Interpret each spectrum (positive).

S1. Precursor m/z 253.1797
121.1012; 100 <C9H13+ (C6H12O3 lost)>
179.1431; 43 <C12H19O+ (C3H6O2 lost)>
197.1536; 41 <C12H21O2+ (C3H4O lost)>
57.0340; 40 <C3H5O+ (C12H20O2 lost)>
125.0961; 38 <C8H13O+ (C7H12O2 lost)>
161.1326; 35 <C12H17+ (C3H8O3 lost)>
111.0804; 24 <C7H11O+ (C8H14O2 lost)>
123.1168; 21 <C9H15+ (C6H10O3 lost)>
189.1638; 20 <C14H21+ (CH2O2 + H2O lost)>
149.0961; 19 <C10H13O+ (C5H12O2 lost)>
93.0699; 18 <C7H9+ (C8H16O3 lost)>
217.1590; 16 <C15H21O+ (2 H2O lost)>
107.0855; 16 <C8H11+ (C7H14O3 lost)>
235.1695; 15 <C15H23O2+ (H2O lost)>
69.0702; 15 <C5H9+ (C10H16O3 lost)>
151.1482; 15 <C11H19+ (C4H6O3 lost)>
119.0854; 12 <C9H11+ (C6H14O3 lost)>
137.0961; 12 <C9H13O+ (C6H12O2 lost)>
133.1012; 11 <C10H13+ (C5H12O3 lost)>
109.1011; 10 <C8H13+ (C7H12O3 lost)>
95.0856; 10 <C7H11+ (C8H14O3 lost)>
127.0755; 9 <C7H11O2+ (C8H14O lost)>
123.0806; 8 <C8H11O+ (C7H14O2 lost)>
147.1167; 8 <C11H15+ (C4H10O3 lost)>
113.0596; 7 <C6H9O2+ (C9H16O lost)>
73.0651; 7 <C4H9O+ (C11H16O2 lost)>
253.1780; 7 <C15H25O3+ (precursor)>
135.1165; 6 <C10H15+ (C5H10O3 lost)>
Interpretation: The ion is C15H25O3+. Confidence 0.99. It comes off at 9.8 min.

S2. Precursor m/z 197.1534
57.0340; 100 <C3H5O+ (C9H16O lost)>
111.0804; 88 <C7H11O+ (C5H10O lost)>
93.0699; 66 <C7H9+ (C5H12O2 lost)>
121.1012; 44 <C9H13+ (C3H8O2 lost)>
123.1168; 40 <C9H15+ (C3H6O2 lost)>
179.1430; 21 <C12H19O+ (H2O lost)>
161.1325; 20 <C12H17+ (2 H2O lost)>
73.0650; 18 <C4H9O+ (C8H12O lost)>
81.0701; 15 <C6H9+ (C6H12O2 lost)>
95.0856; 15 <C7H11+ (C5H10O2 lost)>
107.0855; 14 <C8H11+ (C4H10O2 lost)>
119.0855; 14 <C9H11+ (C3H10O2 lost)>
137.0960; 13 <C9H13O+ (C3H8O lost)>
151.1480; 12 <C11H19+ (CH2O2 lost)>
109.1013; 12 <C8H13+ (C4H8O2 lost)>
197.1536; 11 <C12H21O2+ (precursor)>
69.0703; 8 <C5H9+ (C7H12O2 lost)>
83.0856; 6 <C6H11+ (C6H10O2 lost)>
137.1326; 6 <C10H17+ (C2H4O2 lost)>
55.0548; 6 <C4H7+ (C8H14O2 lost)>
135.1168; 4 <C10H15+ (C2H6O2 lost)>
67.0545; 4 <C5H7+ (C7H14O2 lost)>
109.0649; 4
123.0805; 4
133.1012; 4
91.0542; 4
105.0699; 3
57.0702; 3
Interpretation: The ion is C12H21O2+. Confidence 0.99. Possibly an in-source product of S1. It comes off at 9.8 min.

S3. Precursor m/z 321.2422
125.0961; 100 <C8H13O+ (C12H20O2 lost)>
97.1012; 50 <C7H13+>
121.1012; 48 <C9H13+>
81.0700; 41 <C6H9+>
153.1274; 37 <C10H17O+ (C10H16O2 lost)>
321.2428; 31 <C20H33O3+ (precursor)>
265.2162; 23 <C17H29O2+ (C3H4O lost)>
69.0702; 22 <C5H9+>
107.0854; 20 <C8H11+>
135.1169; 20 <C10H15+ (C10H18O3 lost)>
193.1586; 19 <C13H21O+ (C7H12O2 lost)>
109.1012; 16 <C8H13+>
177.1279; 16 <C12H17O+ (C8H16O2 lost)>
55.0547; 15 <C4H7+>
111.0804; 15 <C7H11O+>
149.0962; 13 <C10H13O+ (C10H20O2 lost)>
123.0806; 11 <C8H11O+ (C12H22O2 lost)>
119.0853; 11 <C9H11+>
95.0856; 10 <C7H11+>
93.0698; 10 <C7H9+>
123.1164; 10 <C9H15+ (C11H18O3 lost)>
233.1531; 9 <C15H21O2+ (C5H12O lost)>
303.2312; 8 <C20H31O2+ (H2O lost)>
175.1483; 8 <C13H19+ (C7H14O3 lost)>
137.0962; 8 <C9H13O+ (C11H20O2 lost)>
215.1438; 8
73.0650; 7 <C4H9O+>
105.0696; 7 <C8H9+>
Interpretation: The ion is C20H33O3+. Confidence 0.99. It comes off at 9.8 min.

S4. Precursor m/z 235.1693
161.1325; 100 <C12H17+ (C3H6O2 lost)>
149.0961; 98 <C10H13O+ (C5H10O lost)>
235.1692; 75 <C15H23O2+ (precursor)>
217.1588; 71 <C15H21O+ (H2O lost)>
121.1012; 65 <C9H13+ (C6H10O2 lost)>
179.1430; 46 <C12H19O+ (C3H4O lost)>
125.0960; 44 <C8H13O+ (C7H10O lost)>
189.1638; 36 <C14H21+ (CH2O2 lost)>
57.0340; 32 <C3H5O+ (C12H18O lost)>
133.1013; 31 <C10H13+ (C5H10O2 lost)>
119.0856; 27 <C9H11+ (C6H12O2 lost)>
107.0854; 27 <C8H11+ (C7H12O2 lost)>
147.1170; 27 <C11H15+ (C4H8O2 lost)>
137.0962; 25 <C9H13O+ (C6H10O lost)>
161.0488; 13
93.0699; 13 <C7H9+ (C8H14O2 lost)>
109.1010; 13 <C8H13+ (C7H10O2 lost)>
105.0700; 12 <C8H9+ (C7H14O2 lost)>
123.0803; 11 <C8H11O+ (C7H12O lost)>
175.1119; 11 <C12H15O+ (C3H8O lost)>
189.1276; 11 <C13H17O+ (C2H6O lost)>
159.1172; 11 <C12H15+ (C3H8O2 lost)>
127.0753; 10 <C7H11O2+ (C8H12 lost)>
135.1169; 10 <C10H15+ (C5H8O2 lost)>
199.1480; 10 <C15H19+ (2 H2O lost)>
95.0858; 9 <C7H11+ (C8H12O2 lost)>
111.0804; 9 <C7H11O+ (C8H12O lost)>
69.0702; 8 <C5H9+ (C10H14O2 lost)>
Interpretation: The ion is C15H23O2+. Confidence 1.00. May be an in-source fragment of S1. It comes off at 9.8 min.

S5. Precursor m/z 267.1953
121.1012; 100 <C9H13+ (C7H14O3 lost)>
161.1325; 73 <C12H17+ (C4H10O3 lost)>
189.1635; 55 <C14H21+ (C2H6O3 lost)>
125.0962; 38 <C8H13O+ (C8H14O2 lost)>
57.0340; 37 <C3H5O+>
83.0856; 37 <C6H11+ (C10H16O3 lost)>
217.1589; 36 <C15H21O+ (CH6O2 lost)>
147.1169; 33 <C11H15+ (C5H12O3 lost)>
235.1693; 33 <C15H23O2+ (CH4O lost)>
149.0961; 32 <C10H13O+ (C6H14O2 lost)>
267.1963; 27 <C16H27O3+ (precursor)>
179.1433; 21 <C12H19O+ (C4H8O2 lost)>
133.1016; 18 <C10H13+ (C6H14O3 lost)>
143.1068; 18 <C8H15O2+ (C8H12O lost)>
119.0855; 17 <C9H11+ (C7H16O3 lost)>
249.1853; 16 <C16H25O2+ (H2O lost)>
55.0546; 14 <C4H7+>
97.1010; 13
107.0855; 13 <C8H11+ (C8H16O3 lost)>
137.0964; 13 <C9H13O+ (C7H14O2 lost)>
123.1167; 13 <C9H15+ (C7H12O3 lost)>
69.0701; 10 <C5H9+ (C11H18O3 lost)>
135.1170; 9 <C10H15+ (C6H12O3 lost)>
207.1745; 9 <C14H23O+ (C2H4O2 lost)>
109.1013; 9 <C8H13+ (C8H14O3 lost)>
123.0803; 9 <C8H11O+ (C8H16O2 lost)>
199.1488; 8 <C15H19+ (CH8O3 lost)>
113.0596; 7 <C6H9O2+ (C10H18O lost)>
Interpretation: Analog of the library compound (CCCCCCC1OC23OC1CCC2CCC(O)C3O); mass difference -18.0106, -H2O. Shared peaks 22, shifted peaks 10. Ion formula C16H27O3+. Likely change: water lost: an anhydro form, or an in-source dehydration ion of the same compound. The scaffold is a hypothesis. It comes off at 9.8 min.

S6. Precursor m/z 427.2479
243.1744; 100 <C17H23O+ (C9H12O4 lost)>
169.0494; 33 <C8H9O4+>
225.1638; 29 <C17H21+>
151.0387; 24 <C8H7O3+>
185.1323; 20 <C14H17+>
215.1799; 19 <C16H23+>
395.2206; 18 <C25H31O4+ (CH4O lost)>
183.0653; 15 <C9H11O4+>
427.2484; 13 <C26H35O5+ (precursor)>
175.1482; 11 <C13H19+>
119.0857; 11 <C9H11+>
159.1171; 10 <C12H15+>
183.1168; 10 <C14H15+>
199.1483; 10 <C15H19+>
171.1167; 10 <C13H15+>
367.2259; 9 <C24H31O3+ (C2H4O2 lost)>
377.2111; 9 <C25H29O3+ (CH6O2 lost)>
173.1324; 9 <C13H17+>
161.1327; 8 <C12H17+>
187.1488; 8 <C14H19+>
145.1009; 8 <C11H13+>
157.1008; 7 <C12H13+>
95.0855; 7 <C7H11+>
201.1637; 7 <C15H21+>
169.1013; 6 <C13H13+>
409.2370; 6 <C26H33O4+ (H2O lost)>
213.1651; 5
226.1726; 5
Interpretation: The ion is C26H35O5+. Confidence 0.99. It comes off at 9.9 min.

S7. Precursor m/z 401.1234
343.0812; 100 <C18H15O7+ (C3H6O lost)>
317.0656; 38 <C16H13O7+ (C5H8O lost)>
328.0578; 37 <C17H12O7+•>
401.1230; 28 <C21H21O8+ (precursor)>
331.0812; 15 <C17H15O7+ (C4H6O lost)>
313.0343; 13 <C16H9O7+ (C5H12O lost)>
302.0421; 6
383.1126; 6 <C21H19O7+ (H2O lost)>
316.0574; 3
310.0467; 2
305.0655; 2
Interpretation: Likely formula C21H20O8 ([M+H]+, ion C21H21O8+). Class: Benzopyrans. Confidence 0.96. It comes off at 10.0 min.
Structure candidates for C21H20O8 [M+H]+, most likely first: COc1c2c(c(O)c3c(=O)c4c(OC)c(O)ccc4oc13)C1CCCC(C)(O2)O1 (27%); COc1ccc(O)c2c(=O)c3c(O)c4c(c(OC)c3oc12)OC1(C)CCCC4O1 (in silico) (4%); none of these (69%)

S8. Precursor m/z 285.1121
285.1120; 100 <C17H17O4+ (precursor)>
255.0651; 39 <C15H11O4+ (C2H6 lost)>
270.0885; 12 <C16H14O4+•>
268.0729; 5
211.0753; 4 <C14H11O2+ (C3H6O2 lost)>
283.0964; 3
227.0339; 3 <C13H7O4+ (C4H10 lost)>
225.0910; 2 <C15H13O2+ (C2H4O2 lost)>
201.0544; 2 <C12H9O3+ (C5H8O lost)>
215.0702; 1
227.0691; 1
253.0493; 1
242.0571; 1
228.0780; 1
215.1059; 1
197.0959; 1
269.0806; 1
183.0803; 1
Interpretation: Likely formula C17H16O4 ([M+H]+, ion C17H17O4+). Confidence 0.94. It comes off at 10.1 min.

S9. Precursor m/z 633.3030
345.2402; 100 <C20H34NaO3+>
311.0528; 52 <C15H12NaO6+>
310.0446; 40 <C15H11NaO6+•>
633.3043; 13 <C35H46NaO9+ (precursor)>
210.1230; 6
311.0866; 4
454.6858; 2
276.8711; 2
Interpretation: Likely formula C35H46O9 ([M+Na]+, ion C35H46NaO9+). Class: Prenol lipids. Confidence 0.98. It comes off at 10.1 min.
Structure candidates for C35H46O9 [M+Na]+, most likely first: Asperphenalenone M, CC(=CCC1(O)C(=O)c2c(O)cc(C)c3c(O)c(C)c(O)c(c23)C1=O)CCC=C(C)CCC(O)C1(C)CCC(C(C)(C)O)O1 (11%); Asperphenalenone E, CC(=CCCC(C)=CCC1(O)C(=O)c2c(O)cc(C)c3c(O)c(C)c(O)c(c23)C1=O)CCC=C(CO)CCC(O)C(C)(C)O (9%); none of these (80%)

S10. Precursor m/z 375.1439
245.0808; 100 <C14H13O4+ (C6H10O3 lost)>
375.1438; 63 <C20H23O7+ (precursor)>
287.0914; 47 <C16H15O5+ (C4H8O2 lost)>
217.0860; 26 <C13H13O3+ (C7H10O4 lost)>
191.0338; 16 <C10H7O4+ (C10H16O3 lost)>
227.0703; 13 <C14H11O3+ (C6H12O4 lost)>
315.1228; 9 <C18H19O5+ (C2H4O2 lost)>
207.0290; 4 <C10H7O5+ (C10H16O2 lost)>
228.0785; 2
Interpretation: Likely formula C20H22O7 ([M+H]+, ion C20H23O7+). Class: Coumarins and derivatives. Confidence 1.00. It comes off at 10.1 min.
Structure candidates for C20H22O7 [M+H]+, most likely first: CC(=O)OC(C)(C)C1Oc2cc3oc(=O)ccc3cc2C1OC(=O)C(C)C (23%); CC(=O)OC1c2cc3ccc(=O)oc3cc2OC1C(C)(C)OC(=O)C(C)C (in silico) (10%); CC(=O)OC(C)(C)C1Oc2ccc3ccc(=O)oc3c2C1OC(=O)C(C)C (4%); none of these (63%)

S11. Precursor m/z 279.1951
69.0702; 100 <C5H9+>
279.1955; 93 <C17H27O3+ (precursor)>
261.1850; 40 <C17H25O2+ (H2O lost)>
83.0855; 40 <C6H11+ (C11H16O3 lost)>
121.0646; 39 <C8H9O+ (C9H18O2 lost)>
131.0852; 37 <C10H11+ (C7H16O3 lost)>
149.0596; 33 <C9H9O2+ (C8H18O lost)>
67.0545; 32 <C5H7+>
201.1639; 30 <C15H21+ (C2H6O3 lost)>
81.0699; 27 <C6H9+ (C11H18O3 lost)>
215.1793; 27 <C16H23+ (CH2O2 + H2O lost)>
95.0857; 27 <C7H11+ (C10H16O3 lost)>
233.1908; 26 <C16H25O+ (CH2O2 lost)>
135.0439; 26 <C8H7O2+ (C9H20O lost)>
167.0705; 25 <C9H11O3+ (C8H16 lost)>
57.0703; 24 <C4H9+>
93.0697; 24 <C7H9+ (C10H18O3 lost)>
145.1012; 23 <C11H13+ (C6H14O3 lost)>
107.0854; 23 <C8H11+ (C9H16O3 lost)>
55.0547; 21 <C4H7+>
177.0909; 20 <C11H13O2+ (C6H14O lost)>
163.0754; 20 <C10H11O2+ (C7H16O lost)>
97.1010; 19 <C7H13+ (C10H14O3 lost)>
109.1010; 19 <C8H13+ (C9H14O3 lost)>
149.0237; 19
133.1010; 19 <C10H13+ (C7H14O3 lost)>
135.0805; 19 <C9H11O+ (C8H16O2 lost)>
159.1172; 19 <C12H15+ (C5H12O3 lost)>
Interpretation: Ion formula probably C17H27O3+. Confidence 0.87. It comes off at 10.5 min.

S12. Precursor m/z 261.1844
261.1849; 100 <C17H25O2+ (precursor)>
201.1634; 36 <C15H21+ (C2H4O2 lost)>
131.0857; 35 <C10H11+ (C7H14O2 lost)>
215.1799; 34 <C16H23+ (CH2O2 lost)>
145.1010; 27 <C11H13+ (C6H12O2 lost)>
135.0439; 24 <C8H7O2+ (C9H18 lost)>
117.0698; 22 <C9H9+ (C8H16O2 lost)>
159.1172; 20 <C12H15+ (C5H10O2 lost)>
149.0598; 18 <C9H9O2+ (C8H16 lost)>
93.0698; 17 <C7H9+ (C10H16O2 lost)>
91.0542; 16 <C7H7+ (C10H18O2 lost)>
95.0854; 15 <C7H11+ (C10H14O2 lost)>
69.0700; 14 <C5H9+ (C12H16O2 lost)>
81.0699; 14 <C6H9+ (C11H16O2 lost)>
233.1903; 13 <C16H25O+ (CO lost)>
163.0756; 12 <C10H11O2+ (C7H14 lost)>
119.0856; 12 <C9H11+ (C8H14O2 lost)>
133.1013; 11 <C10H13+ (C7H12O2 lost)>
243.1738; 11 <C17H23O+ (H2O lost)>
121.0646; 11 <C8H9O+ (C9H16O lost)>
79.0542; 11 <C6H7+ (C11H18O2 lost)>
135.0804; 11 <C9H11O+ (C8H14O lost)>
121.1013; 11 <C9H13+ (C8H12O2 lost)>
191.1062; 10 <C12H15O2+ (C5H10 lost)>
67.0546; 9 <C5H7+ (C12H18O2 lost)>
107.0491; 9 <C7H7O+ (C10H18O lost)>
147.1168; 9 <C11H15+ (C6H10O2 lost)>
105.0700; 9 <C8H9+ (C9H16O2 lost)>
Interpretation: The ion is C17H25O2+. Confidence 0.99. Co-elutes with S11, which gives this ion as a fragment: possibly formed in the source. It comes off at 10.5 min.

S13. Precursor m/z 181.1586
181.1587; 100 <C12H21O+ (precursor)>
111.0804; 43 <C7H11O+ (C5H10 lost)>
97.0649; 27 <C6H9O+ (C6H12 lost)>
81.0701; 22 <C6H9+ (C6H12O lost)>
95.0856; 22 <C7H11+ (C5H10O lost)>
107.0856; 21 <C8H11+ (C4H10O lost)>
69.0702; 14 <C5H9+ (C7H12O lost)>
93.0700; 13 <C7H9+ (C5H12O lost)>
121.1013; 13 <C9H13+ (C3H8O lost)>
55.0547; 11 <C4H7+ (C8H14O lost)>
116.9719; 9
57.0704; 8 <C4H9+ (C8H12O lost)>
125.0964; 8 <C8H13O+ (C4H8 lost)>
71.0495; 8 <C4H7O+ (C8H14 lost)>
83.0857; 8 <C6H11+ (C6H10O lost)>
109.1011; 6 <C8H13+ (C4H8O lost)>
85.0648; 6 <C5H9O+ (C7H12 lost)>
67.0544; 6 <C5H7+ (C7H14O lost)>
163.1482; 6 <C12H19+ (H2O lost)>
123.1169; 5 <C9H15+ (C3H6O lost)>
83.0490; 4 <C5H7O+ (C7H14 lost)>
137.1323; 4 <C10H17+ (C2H4O lost)>
69.0338; 4 <C4H5O+ (C8H16 lost)>
79.0545; 4 <C6H7+ (C6H14O lost)>
139.9875; 3
97.1015; 3 <C7H13+ (C5H8O lost)>
56.9652; 3
140.0683; 3
Interpretation: The ion is C12H21O+. Confidence 1.00. It comes off at 10.6 min.

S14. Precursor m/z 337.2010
181.1587; 100 <C12H21O+ (C7H8O4 lost)>
163.1481; 68 <C12H19+ (C7H10O5 lost)>
233.0810; 43
69.0702; 40 <C5H9+>
157.0496; 34 <C7H9O4+ (C12H20O lost)>
107.0855; 32 <C8H11+>
97.1013; 26 <C7H13+>
83.0857; 20 <C6H11+>
139.0390; 18 <C7H7O3+ (C12H22O2 lost)>
319.1904; 17 <C19H27O4+ (H2O lost)>
93.0699; 16 <C7H9+>
301.1797; 15 <C19H25O3+ (2 H2O lost)>
337.2013; 14 <C19H29O5+ (precursor)>
159.0291; 12 <C6H7O5+ (C13H22 lost)>
95.0856; 12 <C7H11+>
121.1011; 11 <C9H13+>
55.0548; 11 <C4H7+>
81.0700; 10 <C6H9+>
223.1691; 9 <C14H23O2+ (C5H6O3 lost)>
225.0757; 8 <C11H13O5+ (C8H16 lost)>
69.0339; 8 <C4H5O+>
111.0805; 7 <C7H11O+>
125.0964; 7 <C8H13O+>
57.0704; 6 <C4H9+>
109.1011; 6 <C8H13+>
316.6594; 6
111.1168; 5 <C8H15+>
153.1636; 5 <C11H21+ (C8H8O5 lost)>
Interpretation: The ion is C19H29O5+. Confidence 0.93. It comes off at 10.6 min.

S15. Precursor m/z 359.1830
359.1832; 100 <C19H28NaO5+ (precursor)>
181.0108; 38 <C6H6NaO5+ (C13H22 lost)>
231.0628; 7 <C11H12NaO4+ (C8H16O lost)>
219.1729; 4 <C13H24NaO+ (C6H4O4 lost)>
320.7625; 3
140.8863; 3
69.9573; 2
74.9271; 2
Interpretation: The ion is C19H28NaO5+. This ion alone may not settle the call. Confidence 0.91. It comes off at 10.7 min.

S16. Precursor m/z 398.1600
398.1599; 100 <C22H24NO6+ (precursor)>
168.0781; 29 <C9H12O3+•>
203.1065; 14 <C13H15O2+ (C9H9NO4 lost)>
370.1647; 12 <C21H24NO5+ (CO lost)>
369.1573; 11 <C21H23NO5+•>
262.1201; 8 <C15H18O4+•>
153.0545; 6 <C8H9O3+ (*c1oc(OC)c(C)c(=O)c1C)>
115.0388; 6 <C5H7O3+>
202.0985; 5 <C13H14O2+•>
234.1255; 5 <C14H18O3+•>
174.1040; 5 <C12H14O+•>
173.0962; 5 <C12H13O+>
233.1169; 5 <C14H17O3+ (C8H7NO3 lost)>
201.0915; 5 <C13H13O2+ (C9H11NO4 lost)>
167.0708; 4 <C9H11O3+>
354.1342; 4 <C20H20NO5+ (C2H4O lost)>
139.0386; 3 <C7H7O3+>
146.1096; 3 <C11H14+•>
83.0129; 3 <C4H3O2+>
159.0801; 3 <C11H11O+>
156.0934; 3 <C12H12+•>
130.0777; 3
151.0395; 3 <C8H7O3+>
83.0492; 3 <C5H7O+>
175.1122; 3 <C12H15O+>
219.1021; 3 <C13H15O3+ (C9H9NO3 lost)>
247.0972; 2 <C14H15O4+ (C8H9NO2 lost)>
119.0853; 2 <C9H11+>
Interpretation: Neutral formula C22H23NO6 ([M+H]+); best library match 2-methoxy-3,5-dimethyl-6-[(4Z)-4-[(E)-2-methyl-3-(4-nitrophenyl)prop-2-enylidene]oxolan-2-yl]pyran-4-one, SMILES [N+](=O)([O-])c1ccc(C=C(C)C=C2COC(c3oc(OC)c(C)c(=O)c3C)C2)cc1. It comes off at 10.7 min.

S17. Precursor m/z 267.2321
267.2318; 100 <C17H31O2+ (precursor)>
81.0701; 85 <C6H9+ (C11H22O2 lost)>
95.0856; 83 <C7H11+ (C10H20O2 lost)>
87.0441; 74 <C4H7O2+ (C13H24 lost)>
67.0546; 66 <C5H7+>
69.0703; 61 <C5H9+ (C12H22O2 lost)>
109.1012; 59 <C8H13+ (C9H18O2 lost)>
93.0700; 51 <C7H9+ (C10H22O2 lost)>
55.0548; 43 <C4H7+>
83.0857; 41 <C6H11+ (C11H20O2 lost)>
121.1008; 38 <C9H13+ (C8H18O2 lost)>
107.0856; 35 <C8H11+ (C9H20O2 lost)>
97.1012; 34 <C7H13+ (C10H18O2 lost)>
79.0544; 31 <C6H7+ (C11H24O2 lost)>
135.1169; 31 <C10H15+ (C7H16O2 lost)>
113.0598; 28 <C6H9O2+ (C11H22 lost)>
123.1171; 27 <C9H15+ (C8H16O2 lost)>
91.0544; 19 <C7H7+ (C10H24O2 lost)>
101.0601; 19 <C5H9O2+ (C12H22 lost)>
69.0340; 19 <C4H5O+ (C13H26O lost)>
105.0700; 18 <C8H9+ (C9H22O2 lost)>
119.0853; 17 <C9H11+ (C8H20O2 lost)>
133.1010; 17 <C10H13+ (C7H18O2 lost)>
249.2223; 16 <C17H29O+ (H2O lost)>
57.0703; 16 <C4H9+>
161.1329; 15
95.0493; 15 <C6H7O+ (C11H24O lost)>
149.1325; 15 <C11H17+ (C6H14O2 lost)>
Interpretation: The ion is C17H31O2+. Confidence 1.00. It comes off at 10.8 min.

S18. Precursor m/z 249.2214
249.2215; 100 <C17H29O+ (precursor)>
95.0855; 50 <C7H11+ (C10H18O lost)>
81.0700; 47 <C6H9+ (C11H20O lost)>
231.2112; 41 <C17H27+ (H2O lost)>
121.1014; 33 <C9H13+ (C8H16O lost)>
67.0545; 32 <C5H7+ (C12H22O lost)>
135.1169; 30 <C10H15+ (C7H14O lost)>
133.1009; 30 <C10H13+ (C7H16O lost)>
109.1013; 24 <C8H13+ (C9H16O lost)>
107.0853; 23 <C8H11+ (C9H18O lost)>
93.0700; 23 <C7H9+ (C10H20O lost)>
149.1328; 23 <C11H17+ (C6H12O lost)>
147.1168; 22 <C11H15+ (C6H14O lost)>
91.0541; 21 <C7H7+ (C10H22O lost)>
119.0857; 20 <C9H11+ (C8H18O lost)>
79.0544; 17 <C6H7+ (C11H22O lost)>
69.0701; 16 <C5H9+ (C12H20O lost)>
105.0698; 15 <C8H9+ (C9H20O lost)>
161.1328; 14 <C12H17+ (C5H12O lost)>
71.0494; 12 <C4H7O+ (C13H22 lost)>
83.0857; 10 <C6H11+ (C11H18O lost)>
175.1489; 10 <C13H19+ (C4H10O lost)>
57.0703; 9 <C4H9+ (C13H20O lost)>
123.1171; 9 <C9H15+ (C8H14O lost)>
55.0547; 9 <C4H7+ (C13H22O lost)>
137.1327; 7 <C10H17+ (C7H12O lost)>
151.1121; 6 <C10H15O+ (C7H14 lost)>
205.1949; 6 <C15H25+ (C2H4O lost)>
Interpretation: The ion is C17H29O+. Confidence 1.00. Possibly an in-source product of S17. It comes off at 10.9 min.

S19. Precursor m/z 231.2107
231.2107; 100 <C17H27+ (precursor)>
133.1012; 25 <C10H13+ (C7H14 lost)>
121.1011; 23 <C9H13+ (C8H14 lost)>
161.1324; 21 <C12H17+ (C5H10 lost)>
135.1168; 18 <C10H15+ (C7H12 lost)>
149.1324; 18 <C11H17+ (C6H10 lost)>
95.0855; 17 <C7H11+ (C10H16 lost)>
147.1166; 17 <C11H15+ (C6H12 lost)>
81.0700; 16 <C6H9+ (C11H18 lost)>
93.0699; 15 <C7H9+ (C10H18 lost)>
175.1480; 13 <C13H19+ (C4H8 lost)>
119.0856; 12 <C9H11+ (C8H16 lost)>
105.0700; 11 <C8H9+ (C9H18 lost)>
67.0545; 11 <C5H7+ (C12H20 lost)>
107.0858; 10 <C8H11+ (C9H16 lost)>
91.0539; 8 <C7H7+ (C10H20 lost)>
79.0542; 7 <C6H7+ (C11H20 lost)>
112.1118; 7
129.1385; 6
109.1009; 5 <C8H13+ (C9H14 lost)>
69.0700; 4 <C5H9+ (C12H18 lost)>
213.2069; 4
57.0701; 4 <C4H9+ (C13H18 lost)>
123.1163; 3 <C9H15+ (C8H12 lost)>
163.1478; 3 <C12H19+ (C5H8 lost)>
189.1635; 3 <C14H21+ (C3H6 lost)>
157.1334; 3
137.1325; 3 <C10H17+ (C7H10 lost)>
Interpretation: The ion is C17H27+. Confidence 1.00. Possibly an in-source product of S18. It comes off at 10.9 min.

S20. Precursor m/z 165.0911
137.0596; 100 <C8H9O2+ (C2H4 lost)>
133.0647; 85 <C9H9O+ (CH4O lost)>
105.0699; 74 <C8H9+ (C2H4O2 lost)>
165.0910; 44 <C10H13O2+ (precursor)>
79.0543; 6 <C6H7+ (C4H6O2 lost)>
109.0648; 4 <C7H9O+ (C3H4O lost)>
103.0542; 4 <C8H7+ (C2H6O2 lost)>
124.0519; 4
55.0184; 2
Interpretation: The ion is C10H13O2+. Class: Phenols. Confidence 1.00. It comes off at 11.0 min.

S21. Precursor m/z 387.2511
387.2505; 100 <C22H36NaO4+ (precursor)>
327.2297; 32 <C20H32NaO2+ (C2H4O2 lost)>
233.1174; 16 <C14H17O3+ (C8H19NaO lost)>
359.2546; 12 <C21H36NaO3+ (CO lost)>
66.0547; 5
287.0884; 5
142.1880; 4
Interpretation: Likely formula C22H36O4 ([M+Na]+, ion C22H36NaO4+). Class: Prenol lipids. Confidence 0.96. It comes off at 11.0 min.

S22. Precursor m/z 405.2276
167.0704; 100 <C9H11O3+>
181.0859; 59 <C10H13O3+>
205.1224; 29 <C13H17O2+>
405.2271; 16 <C23H33O6+ (precursor)>
163.0756; 11 <C10H11O2+>
237.1501; 11
251.1645; 10 <C15H23O3+ (C8H10O3 lost)>
166.0626; 9
151.0756; 7 <C9H11O2+>
177.1274; 7 <C12H17O+>
220.1459; 7
195.1019; 5 <C11H15O3+>
145.1007; 5 <C11H13+>
271.0967; 5
313.1819; 5
173.0962; 4 <C12H13O+>
169.0857; 4 <C9H13O3+>
64.9778; 4
154.0627; 4
168.0778; 4
137.0596; 4
107.0496; 4
341.1731; 4
373.2001; 4
139.0752; 3
235.1334; 2
296.6788; 2
Interpretation: Likely formula C23H32O6 ([M+H]+, ion C23H33O6+). Class: Dibenzylbutane lignans. Confidence 0.99. It comes off at 11.2 min.
Structure candidates for C23H32O6 [M+H]+, most likely first: COc1cc(CC(C)C(C)Cc2cc(OC)c(OC)c(OC)c2)cc(O)c1OC (in silico) (15%); COc1cc(CC(C)C(C)Cc2cc(OC)c(OC)c(OC)c2)cc(OC)c1O (in silico) (6%); none of these (79%)

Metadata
Acquired on: Q Exactive
Material: NIH natural products library pooled plates 8, 10, 18, 20, 28
Method: ddMS2 collision energy 10 eV with in-source fragmentation
Run type: standard
Title: IIN - Benchmarking dataset - NIH Natural Products - Dilutions and in-source fragmentation experiments
Keywords: Benchmarking
Repository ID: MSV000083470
